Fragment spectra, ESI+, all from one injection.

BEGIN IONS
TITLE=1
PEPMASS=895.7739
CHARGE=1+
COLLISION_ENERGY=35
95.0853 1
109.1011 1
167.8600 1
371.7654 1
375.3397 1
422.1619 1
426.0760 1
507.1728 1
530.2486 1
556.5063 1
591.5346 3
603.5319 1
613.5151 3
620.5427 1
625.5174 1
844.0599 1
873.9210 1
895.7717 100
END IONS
Ion formula probably C56H104NaO6+. Eluted at 13.2 min.
Fragment ions: 95.0853 C7H11+; 109.1011 C8H13+; 591.5346 C38H71O4+; 613.5151 C38H70NaO4+; 625.5174 C39H70NaO4+; 895.7717 C56H104NaO6+ precursor

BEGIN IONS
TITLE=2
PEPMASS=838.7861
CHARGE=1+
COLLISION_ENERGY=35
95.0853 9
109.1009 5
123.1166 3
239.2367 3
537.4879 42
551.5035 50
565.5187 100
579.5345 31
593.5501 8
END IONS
[M+NH4]+ of TG 49:0, C52H100O6 (rule-based lipid annotation). Eluted at 13.2 min.
Fragment ions: 95.0853 C7H11+; 109.1009 C8H13+; 537.4879 C34H65O4+; 551.5035 C35H67O4+; 565.5187 C36H69O4+; 579.5345 C37H71O4+; 593.5501 C38H73O4+

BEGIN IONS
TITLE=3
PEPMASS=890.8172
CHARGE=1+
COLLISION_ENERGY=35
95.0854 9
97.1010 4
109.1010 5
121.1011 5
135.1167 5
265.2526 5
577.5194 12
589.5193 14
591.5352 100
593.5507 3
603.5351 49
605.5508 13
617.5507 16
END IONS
Level 3: TG 53:2 | C56H104O6 | [M+NH4]+. Sum composition; the individual chains are not resolved. Eluted at 13.2 min.
Fragment ions: 95.0854 C7H11+; 109.1010 C8H13+; 121.1011 C9H13+; 135.1167 C10H15+; 265.2526 C18H33O+; 577.5194 C37H69O4+; 589.5193 C38H69O4+; 591.5352 C38H71O4+; 603.5351 C39H71O4+; 605.5508 C39H73O4+; 617.5507 C40H73O4+

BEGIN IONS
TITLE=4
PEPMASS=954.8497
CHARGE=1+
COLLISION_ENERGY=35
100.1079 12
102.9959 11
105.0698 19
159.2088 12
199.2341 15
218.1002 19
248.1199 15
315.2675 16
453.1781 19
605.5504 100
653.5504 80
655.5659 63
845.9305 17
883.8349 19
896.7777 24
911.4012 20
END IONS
Likely formula C61H108O6 ([M+NH4]+, ion C61H112NO6+). Likely class: Glycerolipids. Confidence 1.00. Eluted at 13.2 min.
Fragment ions: 105.0698 C8H9+; 248.1199 C18H16O+•; 315.2675 C22H35O+; 605.5504 C39H73O4+; 653.5504 C43H73O4+; 655.5659 C43H75O4+; 883.8349 C58H109NO4+•; 896.7777 C58H104O6+•

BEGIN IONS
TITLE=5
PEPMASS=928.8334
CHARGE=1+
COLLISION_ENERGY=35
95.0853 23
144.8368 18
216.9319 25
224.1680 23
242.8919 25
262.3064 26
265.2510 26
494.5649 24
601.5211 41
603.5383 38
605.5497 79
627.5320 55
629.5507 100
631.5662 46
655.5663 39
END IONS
Composition C59H110NO6+; not identified further. Confidence 1.00. Eluted at 13.2 min.
Fragment ions: 95.0853 C7H11+; 494.5649 C34H72N+; 605.5497 C39H73O4+; 627.5320 C41H71O4+; 629.5507 C41H73O4+; 631.5662 C41H75O4+; 655.5663 C43H75O4+

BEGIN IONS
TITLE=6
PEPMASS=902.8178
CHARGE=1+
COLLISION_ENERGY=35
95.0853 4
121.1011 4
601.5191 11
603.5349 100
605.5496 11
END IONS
Level 3: TG 54:3 | C57H104O6 | [M+NH4]+. Only the total of carbons and double bonds is known. Eluted at 13.2 min.
Fragment ions: 95.0853 C7H11+; 601.5191 C39H69O4+; 603.5349 C39H71O4+; 605.5496 C39H73O4+

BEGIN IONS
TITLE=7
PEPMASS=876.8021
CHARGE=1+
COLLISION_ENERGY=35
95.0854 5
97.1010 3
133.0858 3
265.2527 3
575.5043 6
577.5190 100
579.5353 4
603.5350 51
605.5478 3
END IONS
triacylglycerol; TG 52:2; C55H102O6; [M+NH4]+. Only the total of carbons and double bonds is known. Eluted at 13.2 min.
Fragment ions: 95.0854 C7H11+; 575.5043 C37H67O4+; 577.5190 C37H69O4+; 579.5353 C37H71O4+; 603.5350 C39H71O4+

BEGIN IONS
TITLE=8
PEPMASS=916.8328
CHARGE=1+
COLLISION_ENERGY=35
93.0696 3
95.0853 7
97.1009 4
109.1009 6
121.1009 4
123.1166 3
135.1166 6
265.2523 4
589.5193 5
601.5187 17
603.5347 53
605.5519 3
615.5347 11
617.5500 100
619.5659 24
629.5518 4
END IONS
triacylglycerol; TG 55:3; C58H106O6; [M+NH4]+. Eluted at 13.2 min.
Fragment ions: 95.0853 C7H11+; 109.1009 C8H13+; 135.1166 C10H15+; 589.5193 C38H69O4+; 601.5187 C39H69O4+; 603.5347 C39H71O4+; 615.5347 C40H71O4+; 617.5500 C40H73O4+; 619.5659 C40H75O4+; 629.5518 C41H73O4+

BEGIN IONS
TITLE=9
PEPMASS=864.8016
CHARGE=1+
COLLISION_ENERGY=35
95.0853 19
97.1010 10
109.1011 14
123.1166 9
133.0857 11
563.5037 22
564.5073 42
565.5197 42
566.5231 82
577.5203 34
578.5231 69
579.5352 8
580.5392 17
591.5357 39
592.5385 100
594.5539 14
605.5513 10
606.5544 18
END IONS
Level 3: TG 51:1 | C54H102O6 | [M+NH4]+. Eluted at 13.2 min.
Fragment ions: 95.0853 C7H11+; 97.1010 C7H13+; 109.1011 C8H13+; 123.1166 C9H15+; 563.5037 C36H67O4+; 565.5197 C36H69O4+; 577.5203 C37H69O4+; 579.5352 C37H71O4+; 591.5357 C38H71O4+; 605.5513 C39H73O4+

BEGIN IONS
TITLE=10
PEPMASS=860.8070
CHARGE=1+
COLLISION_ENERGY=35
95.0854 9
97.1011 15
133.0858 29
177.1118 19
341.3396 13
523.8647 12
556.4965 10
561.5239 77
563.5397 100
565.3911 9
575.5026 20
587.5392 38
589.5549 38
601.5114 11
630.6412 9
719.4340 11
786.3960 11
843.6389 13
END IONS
Ion formula probably C55H106NO5+. Eluted at 13.2 min.
Fragment ions: 95.0854 C7H11+; 97.1011 C7H13+; 341.3396 C22H45O2+; 561.5239 C37H69O3+; 563.5397 C37H71O3+; 575.5026 C37H67O4+; 587.5392 C39H71O3+; 589.5549 C39H73O3+

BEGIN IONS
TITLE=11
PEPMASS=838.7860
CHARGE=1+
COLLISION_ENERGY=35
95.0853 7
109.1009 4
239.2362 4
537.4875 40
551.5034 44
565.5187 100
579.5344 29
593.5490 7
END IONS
Level 3: TG 49:0 | C52H100O6 | [M+NH4]+. Eluted at 13.2 min.
Fragment ions: 95.0853 C7H11+; 109.1009 C8H13+; 239.2362 C16H31O+; 537.4875 C34H65O4+; 551.5034 C35H67O4+; 565.5187 C36H69O4+; 579.5344 C37H71O4+; 593.5490 C38H73O4+

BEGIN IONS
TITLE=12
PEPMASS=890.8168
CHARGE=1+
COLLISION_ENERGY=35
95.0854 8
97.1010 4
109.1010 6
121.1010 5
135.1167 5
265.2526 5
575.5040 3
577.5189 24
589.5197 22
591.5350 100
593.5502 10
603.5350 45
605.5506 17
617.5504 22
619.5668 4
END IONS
Level 3: TG 53:2 | C56H104O6 | [M+NH4]+. Eluted at 13.2 min.
Fragment ions: 95.0854 C7H11+; 109.1010 C8H13+; 121.1010 C9H13+; 135.1167 C10H15+; 265.2526 C18H33O+; 577.5189 C37H69O4+; 589.5197 C38H69O4+; 591.5350 C38H71O4+; 593.5502 C38H73O4+; 603.5350 C39H71O4+; 605.5506 C39H73O4+; 617.5504 C40H73O4+; 619.5668 C40H75O4+

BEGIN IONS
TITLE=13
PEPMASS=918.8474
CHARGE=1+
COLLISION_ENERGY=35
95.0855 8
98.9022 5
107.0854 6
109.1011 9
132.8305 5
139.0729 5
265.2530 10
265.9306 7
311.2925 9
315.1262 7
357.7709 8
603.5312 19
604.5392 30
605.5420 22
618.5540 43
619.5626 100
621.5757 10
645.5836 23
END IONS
triacylglycerol; TG 55:2; C58H108O6; [M+NH4]+. Eluted at 13.2 min.
Fragment ions: 95.0855 C7H11+; 107.0854 C8H11+; 109.1011 C8H13+; 265.2530 C18H33O+; 604.5392 C39H72O4+•; 619.5626 C40H75O4+

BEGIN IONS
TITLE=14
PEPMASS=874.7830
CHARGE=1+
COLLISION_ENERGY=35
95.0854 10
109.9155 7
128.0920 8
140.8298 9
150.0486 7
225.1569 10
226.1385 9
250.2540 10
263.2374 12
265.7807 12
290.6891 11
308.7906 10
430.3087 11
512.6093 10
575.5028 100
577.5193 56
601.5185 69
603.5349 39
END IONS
Lipid: TG 52:3 (C55H100O6, [M+NH4]+). Eluted at 13.2 min.
Fragment ions: 95.0854 C7H11+; 263.2374 C18H31O+; 575.5028 C37H67O4+; 577.5193 C37H69O4+; 601.5185 C39H69O4+; 603.5349 C39H71O4+

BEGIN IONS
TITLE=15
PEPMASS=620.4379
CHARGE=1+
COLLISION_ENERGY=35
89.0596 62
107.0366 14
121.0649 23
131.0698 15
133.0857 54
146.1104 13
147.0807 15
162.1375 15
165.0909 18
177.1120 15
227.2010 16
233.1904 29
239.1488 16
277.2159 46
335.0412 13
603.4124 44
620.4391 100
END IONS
Composition C32H62NO10+; not identified further. Confidence 0.97. Eluted at 13.2 min.
Fragment ions: 89.0596 C4H9O2+; 121.0649 C8H9O+; 131.0698 C6H11O3+; 147.0807 C10H11O+; 165.0909 C10H13O2+; 177.1120 C8H17O4+; 227.2010 C14H27O2+; 233.1904 C16H25O+; 239.1488 C10H23O6+; 277.2159 C18H29O2+; 620.4391 C32H62NO10+ precursor

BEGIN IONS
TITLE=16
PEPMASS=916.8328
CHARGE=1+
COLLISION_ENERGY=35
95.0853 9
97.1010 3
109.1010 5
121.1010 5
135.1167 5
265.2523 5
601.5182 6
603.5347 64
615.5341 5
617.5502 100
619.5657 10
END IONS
triacylglycerol; TG 55:3; C58H106O6; [M+NH4]+. Eluted at 13.3 min.
Fragment ions: 95.0853 C7H11+; 109.1010 C8H13+; 121.1010 C9H13+; 135.1167 C10H15+; 265.2523 C18H33O+; 601.5182 C39H69O4+; 603.5347 C39H71O4+; 615.5341 C40H71O4+; 617.5502 C40H73O4+; 619.5657 C40H75O4+

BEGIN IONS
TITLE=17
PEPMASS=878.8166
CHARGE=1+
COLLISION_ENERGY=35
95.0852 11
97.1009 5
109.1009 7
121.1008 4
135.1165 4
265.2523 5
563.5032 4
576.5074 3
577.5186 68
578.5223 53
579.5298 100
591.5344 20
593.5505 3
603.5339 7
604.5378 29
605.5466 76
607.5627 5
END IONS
triacylglycerol; TG 52:1; C55H104O6; [M+NH4]+. Eluted at 13.3 min.
Fragment ions: 95.0852 C7H11+; 97.1009 C7H13+; 109.1009 C8H13+; 121.1008 C9H13+; 265.2523 C18H33O+; 563.5032 C36H67O4+; 577.5186 C37H69O4+; 591.5344 C38H71O4+; 607.5627 C39H75O4+

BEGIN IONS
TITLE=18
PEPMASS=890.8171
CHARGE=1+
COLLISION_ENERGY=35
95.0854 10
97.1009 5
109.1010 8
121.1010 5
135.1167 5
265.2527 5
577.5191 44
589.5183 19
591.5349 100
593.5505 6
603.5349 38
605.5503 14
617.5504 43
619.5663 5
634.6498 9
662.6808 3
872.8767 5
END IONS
triacylglycerol; TG 53:2; C56H104O6; [M+NH4]+. Sum composition; the individual chains are not resolved. Eluted at 13.3 min.
Fragment ions: 95.0854 C7H11+; 97.1009 C7H13+; 109.1010 C8H13+; 121.1010 C9H13+; 135.1167 C10H15+; 265.2527 C18H33O+; 577.5191 C37H69O4+; 589.5183 C38H69O4+; 591.5349 C38H71O4+; 593.5505 C38H73O4+; 603.5349 C39H71O4+; 605.5503 C39H73O4+; 617.5504 C40H73O4+; 619.5663 C40H75O4+; 634.6498 C42H84NO2+

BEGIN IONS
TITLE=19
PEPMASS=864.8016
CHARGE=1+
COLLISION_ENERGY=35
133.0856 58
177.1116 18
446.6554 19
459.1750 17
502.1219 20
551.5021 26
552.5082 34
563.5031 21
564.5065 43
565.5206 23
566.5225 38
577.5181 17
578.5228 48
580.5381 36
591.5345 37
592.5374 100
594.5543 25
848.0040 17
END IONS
Level 3: TG 51:1 | C54H102O6 | [M+NH4]+. Eluted at 13.3 min.
Fragment ions: 551.5021 C35H67O4+; 563.5031 C36H67O4+; 565.5206 C36H69O4+; 577.5181 C37H69O4+; 591.5345 C38H71O4+

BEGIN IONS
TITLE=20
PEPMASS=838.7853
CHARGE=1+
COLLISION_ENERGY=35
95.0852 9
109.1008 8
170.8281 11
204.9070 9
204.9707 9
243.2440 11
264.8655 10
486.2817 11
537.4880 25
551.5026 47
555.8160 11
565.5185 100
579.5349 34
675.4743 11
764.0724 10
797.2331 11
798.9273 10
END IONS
triacylglycerol; TG 49:0; C52H100O6; [M+NH4]+. Eluted at 13.3 min.
Fragment ions: 95.0852 C7H11+; 109.1008 C8H13+; 537.4880 C34H65O4+; 551.5026 C35H67O4+; 565.5185 C36H69O4+; 579.5349 C37H71O4+

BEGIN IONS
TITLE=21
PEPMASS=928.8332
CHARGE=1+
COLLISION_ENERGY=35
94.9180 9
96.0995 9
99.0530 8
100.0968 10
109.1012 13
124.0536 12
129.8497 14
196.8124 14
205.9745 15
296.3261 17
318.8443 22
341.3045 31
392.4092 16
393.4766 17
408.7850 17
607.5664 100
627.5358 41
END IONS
Likely formula C59H106O6 ([M+NH4]+, ion C59H110NO6+). Likely class: Glycerolipids. Confidence 1.00. Eluted at 13.3 min.
Fragment ions: 109.1012 C8H13+; 341.3045 C21H41O3+; 607.5664 C39H75O4+; 627.5358 C41H71O4+

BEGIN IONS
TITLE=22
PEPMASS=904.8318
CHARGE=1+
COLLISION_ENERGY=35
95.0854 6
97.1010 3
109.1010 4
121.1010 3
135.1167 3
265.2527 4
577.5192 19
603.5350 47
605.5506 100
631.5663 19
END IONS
[M+NH4]+ of TG 54:2, C57H106O6 (rule-based lipid annotation). Sum composition; the individual chains are not resolved. Eluted at 13.3 min.
Fragment ions: 95.0854 C7H11+; 265.2527 C18H33O+; 577.5192 C37H69O4+; 603.5350 C39H71O4+; 605.5506 C39H73O4+; 631.5663 C41H75O4+

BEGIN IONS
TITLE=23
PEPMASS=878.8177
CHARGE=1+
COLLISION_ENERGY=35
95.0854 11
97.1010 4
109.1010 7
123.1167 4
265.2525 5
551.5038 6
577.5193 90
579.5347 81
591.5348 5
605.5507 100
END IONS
Lipid: TG 52:1 (C55H104O6, [M+NH4]+). Eluted at 13.3 min.
Fragment ions: 95.0854 C7H11+; 109.1010 C8H13+; 265.2525 C18H33O+; 551.5038 C35H67O4+; 577.5193 C37H69O4+; 579.5347 C37H71O4+; 591.5348 C38H71O4+; 605.5507 C39H73O4+

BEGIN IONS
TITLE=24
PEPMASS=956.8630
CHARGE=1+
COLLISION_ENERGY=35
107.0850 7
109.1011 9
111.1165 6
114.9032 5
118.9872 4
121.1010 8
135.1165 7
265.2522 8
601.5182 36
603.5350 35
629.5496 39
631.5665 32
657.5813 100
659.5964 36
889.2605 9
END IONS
Lipid: TG 58:4 (C61H110O6, [M+NH4]+). Eluted at 13.3 min.
Fragment ions: 107.0850 C8H11+; 109.1011 C8H13+; 111.1165 C8H15+; 121.1010 C9H13+; 135.1165 C10H15+; 265.2522 C18H33O+; 601.5182 C39H69O4+; 603.5350 C39H71O4+; 629.5496 C41H73O4+; 631.5665 C41H75O4+; 657.5813 C43H77O4+; 659.5964 C43H79O4+

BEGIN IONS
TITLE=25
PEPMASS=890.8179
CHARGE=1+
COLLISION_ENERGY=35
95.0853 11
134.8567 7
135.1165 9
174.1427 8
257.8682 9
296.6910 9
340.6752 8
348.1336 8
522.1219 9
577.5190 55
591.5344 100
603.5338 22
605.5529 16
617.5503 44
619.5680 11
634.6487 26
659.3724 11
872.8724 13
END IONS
Composition C56H108NO6+; not identified further. Likely class: Glycerolipids. Confidence 1.00. Eluted at 13.3 min.
Fragment ions: 95.0853 C7H11+; 135.1165 C10H15+; 577.5190 C37H69O4+; 591.5344 C38H71O4+; 603.5338 C39H71O4+; 617.5503 C40H73O4+; 634.6487 C42H84NO2+

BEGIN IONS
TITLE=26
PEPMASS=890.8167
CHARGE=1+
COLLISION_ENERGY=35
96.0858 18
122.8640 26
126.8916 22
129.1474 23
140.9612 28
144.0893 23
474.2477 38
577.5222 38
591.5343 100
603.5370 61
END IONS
triacylglycerol; TG 53:2; C56H104O6; [M+NH4]+. Eluted at 13.4 min.
Fragment ions: 591.5343 C38H71O4+

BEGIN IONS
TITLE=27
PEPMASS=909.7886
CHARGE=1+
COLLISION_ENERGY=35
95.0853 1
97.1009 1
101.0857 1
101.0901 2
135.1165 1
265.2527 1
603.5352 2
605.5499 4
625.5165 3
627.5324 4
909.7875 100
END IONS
Likely formula C57H106O6 ([M+Na]+, ion C57H106NaO6+). Likely class: Glycerolipids. Confidence 0.93. Eluted at 13.4 min.
Fragment ions: 95.0853 C7H11+; 97.1009 C7H13+; 135.1165 C10H15+; 265.2527 C18H33O+; 603.5352 C39H71O4+; 605.5499 C39H73O4+; 625.5165 C39H70NaO4+; 909.7875 C57H106NaO6+ precursor

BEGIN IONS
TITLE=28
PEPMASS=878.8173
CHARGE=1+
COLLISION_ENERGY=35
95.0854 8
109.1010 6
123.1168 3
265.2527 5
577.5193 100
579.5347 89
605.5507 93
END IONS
[M+NH4]+ of TG 52:1, C55H104O6 (rule-based lipid annotation). Eluted at 13.4 min.
Fragment ions: 95.0854 C7H11+; 109.1010 C8H13+; 265.2527 C18H33O+; 577.5193 C37H69O4+; 579.5347 C37H71O4+; 605.5507 C39H73O4+

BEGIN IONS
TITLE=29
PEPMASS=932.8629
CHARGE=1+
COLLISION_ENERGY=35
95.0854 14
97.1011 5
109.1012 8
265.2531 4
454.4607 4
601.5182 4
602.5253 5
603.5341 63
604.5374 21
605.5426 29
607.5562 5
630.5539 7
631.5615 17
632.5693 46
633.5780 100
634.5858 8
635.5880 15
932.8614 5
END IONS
Lipid: TG 56:2 (C59H110O6, [M+NH4]+). Sum composition; the individual chains are not resolved. Eluted at 13.4 min.
Fragment ions: 95.0854 C7H11+; 97.1011 C7H13+; 109.1012 C8H13+; 265.2531 C18H33O+; 454.4607 C29H60NO2+; 603.5341 C39H71O4+; 932.8614 C59H114NO6+ precursor

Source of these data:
Species: Homo sapiens
MS platform: Obitrap ID-X Tribrid
Sample metadata: decomposition stage: Skeletonised; material: tibial bone; time: 834 days post-mortem; method: reversed-phase C18, positive ESI, lipidomics; clinical group: deceased body donor
Dataset: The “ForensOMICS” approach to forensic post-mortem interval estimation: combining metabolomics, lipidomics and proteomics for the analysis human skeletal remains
